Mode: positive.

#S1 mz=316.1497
- 316.1491 <1000> = C13H22N3O6+ (precursor)
- 256.1285 <949> = C11H18N3O4+ (C2H4O2 lost)
- 270.1443 <783> = C12H20N3O4+ (CH2O2 lost)
- 298.1392 <777> = C13H20N3O5+ (H2O lost)
- 84.0806 <729> = C5H10N+
- 210.1233 <658> = C10H16N3O2+
- 252.1334 <219> = C12H18N3O3+ (CH2O2 + H2O lost)
- 234.1221 <193>
- 280.1283 <143> = C13H18N3O4+ (2 H2O lost)
- 253.1182 <88> = C12H17N2O4+ (CH5NO2 lost)
- 130.0859 <82> = C6H12NO2+
- 262.1183 <76> = C13H16N3O3+ (3 H2O lost)
- 225.1219 <66>
- 185.0918 <62> = C8H13N2O3+
- 216.1129 <55> = C12H14N3O+
- 235.1090 <50>
- 240.8855 <41>
- 299.1291 <40>
Result: Ion C13H22N3O6+, likely [M+H]+ of C13H21N3O6; structure open. Class: Carboxylic acids and derivatives. (p = 0.91). Elutes at 2.8 min.
Candidates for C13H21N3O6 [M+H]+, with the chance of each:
- Trofinetide, CC1(C(=O)NC(CCC(=O)O)C(=O)O)CCCN1C(=O)CN 0.30
- something else 0.70

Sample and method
Species: Homo sapiens
Material: stool
Method: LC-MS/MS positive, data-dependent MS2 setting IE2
Treatment: omnivore diet
Extract: wet
Data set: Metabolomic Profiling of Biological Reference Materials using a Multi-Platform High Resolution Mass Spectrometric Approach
